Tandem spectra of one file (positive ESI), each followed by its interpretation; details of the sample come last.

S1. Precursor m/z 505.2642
STRONG: m/z 175.148 [C13H19+], 133.101 [C10H13+], 119.086 [C9H11+], 69.034 [C4H5O+], 193.159 [C13H21O+], 135.117 [C10H15+], 97.029 [C5H5O2+], 133.050 [C5H9O4+], 211.170 [C13H23O2+], 461.199, 95.086 [C7H11+], 115.039 [C5H7O3+], 85.029 [C4H5O2+], 105.070 [C8H9+]
Assignment: Composition C24H41O11+; not identified further. Estimated probability 0.98. Energy setting: 27.5.

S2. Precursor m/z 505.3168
STRONG: m/z 81.071 [C6H9+], 95.086 [C7H11+], 505.316 [precursor], 69.071 [C5H9+], 69.034 [C4H5O+], 383.295 [C26H39O2+ (loss of C3H6O5)], 105.070 [C8H9+], 93.071 [C7H9+], 109.102 [C8H13+], 119.086 [C9H11+], 107.086 [C8H11+], 67.055 [C5H7+], 445.129, 401.306 [C26H41O3+ (loss of C3H4O4)]
Assignment: Composition C29H45O7+; not identified further. Estimated probability 0.98. Energy setting: 27.5.

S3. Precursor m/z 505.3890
STRONG: m/z 81.034 [C5H5O+], 505.390 [precursor], 193.123 [C12H17O2+], 57.071 [C4H9+], 95.086 [C7H11+], 83.086 [C6H11+], 81.071 [C6H9+], 67.055 [C5H7+], 71.086 [C5H11+], 95.050 [C6H7O+], 91.055 [C7H7+], 79.055 [C6H7+], 85.102 [C6H13+], 109.102 [C8H13+]
Assignment: Composition C31H53O5+; not identified further. Estimated probability 0.97. Energy setting: 27.5.

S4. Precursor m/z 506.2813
STRONG: m/z 89.060 [C4H9O2+], 327.202 [C14H31O8+ (loss of C6H13NO5)], 133.086 [C6H13O3+], 177.112 [C8H17O4+], 315.134
WEAK: m/z 119.073, 85.029 [C4H5O2+], 239.149 [C10H23O6+], 98.976, 283.176 [C12H27O7+], 221.138 [C10H21O5+], 269.128, 266.115, 136.076
Assignment: C20H44NO13+; most likely C20H40O13 as [M+NH4]+. No structure assigned. Class: Organooxygen compounds. Estimated probability 0.93. Energy setting: 27.5.
Ranked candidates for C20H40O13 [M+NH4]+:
- 0.20 OCCOCCOCCOCCOCCOCCOCCOC1OC(CO)C(O)C(O)C1O (in silico)
- 0.80 other

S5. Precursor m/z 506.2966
STRONG: m/z 205.195 [C15H25+], 123.117 [C9H15+], 135.117 [C10H15+], 149.133 [C11H17+], 105.019 [C3H5O4+], 109.102 [C8H13+], 81.071 [C6H9+], 127.039 [C6H7O3+], 85.029 [C4H5O2+], 95.086 [C7H11+], 93.071 [C7H9+], 107.086 [C8H11+]
WEAK: m/z 249.061 [C9H13O8+], 145.050 [C6H9O4+]
Assignment: C24H44NO10+; most likely C24H40O10 as [M+NH4]+. No structure assigned. Estimated probability 0.97. Energy setting: 27.5.

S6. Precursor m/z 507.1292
STRONG: m/z 269.045 [C15H9O5+], 507.129 [precursor], 297.040 [C16H9O6+], 489.118 [C27H21O9+ (loss of H2O)], 299.055 [C16H11O6+], 239.034, 155.049 [C11H7O+], 183.044 [C12H7O2+], 117.034 [C8H5O+]
WEAK: m/z 298.047, 211.039 [C13H7O3+], 241.050 [C14H9O4+], 477.118 [C26H21O9+ (loss of CH2O)], 91.055 [C7H7+]
Assignment: Composition C27H23O10+; not identified further. Class: Isoflavonoids. Estimated probability 1.00. Energy setting: 27.5.

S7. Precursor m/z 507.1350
STRONG: m/z 127.039 [C6H7O3+]
WEAK: m/z 85.029 [C4H5O2+], 375.092 [C15H19O11+ (loss of C5H8O4)]
Assignment: Composition C20H27O15+; not identified further. Estimated probability 1.00. Energy setting: 27.5.

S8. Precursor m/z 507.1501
STRONG: m/z 345.097 [C18H17O7+ (loss of C6H10O5)], 315.050 [C16H11O7+ (loss of C8H16O5)], 287.055 [C15H11O6+], 330.073 [C17H14O7+•]
WEAK: m/z 285.076 [C16H13O5+], 299.055 [C16H11O6+], 220.037
Assignment: C24H27O12+; most likely C24H26O12 as [M+H]+. No structure assigned. Estimated probability 0.96. Energy setting: 27.5.

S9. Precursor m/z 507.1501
STRONG: m/z 345.097 [C18H17O7+ (loss of C6H10O5)], 315.050 [C16H11O7+ (loss of C8H16O5)], 287.055 [C15H11O6+], 330.073 [C17H14O7+•]
WEAK: m/z 285.076 [C16H13O5+], 299.055 [C16H11O6+], 220.037
Assignment: C24H27O12+; most likely C24H26O12 as [M+H]+. No structure assigned. Estimated probability 0.96. Energy setting: 27.5.

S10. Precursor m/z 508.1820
STRONG: m/z 177.055 [C10H9O3+], 152.071 [C8H10NO2+], 145.029 [C9H5O2+], 170.081 [C8H12NO3+], 106.066 [C7H8N+], 508.182 [precursor], 124.076 [C7H10NO+], 134.060 [C8H8NO+], 490.171 [C24H28NO10+ (loss of H2O)], 117.034 [C8H5O+]
WEAK: m/z 108.081 [C7H10N+], 332.133 [C14H22NO8+ (loss of C10H8O3)], 79.055 [C6H7+], 149.060 [C9H9O2+]
Assignment: Composition C24H30NO11+; not identified further. Estimated probability 1.00. Energy setting: 27.5.

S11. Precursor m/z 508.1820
STRONG: m/z 177.055 [C10H9O3+], 152.071 [C8H10NO2+], 145.029 [C9H5O2+], 170.081 [C8H12NO3+], 106.066 [C7H8N+], 72.082 [C4H10N+], 508.181 [precursor], 134.060 [C8H8NO+], 124.076 [C7H10NO+], 490.171 [C24H28NO10+ (loss of H2O)], 117.034 [C8H5O+]
WEAK: m/z 108.081 [C7H10N+], 332.134 [C14H22NO8+ (loss of C10H8O3)], 79.055 [C6H7+]
Assignment: Composition C24H30NO11+; not identified further. Estimated probability 1.00. Energy setting: 27.5.

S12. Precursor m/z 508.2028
STRONG: m/z 181.086 [C10H13O3+], 225.112 [C12H17O4+], 195.102 [C11H15O3+], 152.071 [C8H10NO2+], 170.081 [C8H12NO3+], 134.060 [C8H8NO+], 180.078 [C10H12O3+•], 164.084 [C10H12O2+•], 148.052 [C9H8O2+•]
WEAK: m/z 149.060 [C9H9O2+], 85.029 [C4H5O2+], 105.070 [C8H9+], 225.148 [C13H21O3+], 347.123
Assignment: Ion formula probably C21H34NO13+. Estimated probability 0.64. Energy setting: 27.5.

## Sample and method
Organism listed for the study: Amorpha fruticosa
Acquired on: Q Exactive
Title: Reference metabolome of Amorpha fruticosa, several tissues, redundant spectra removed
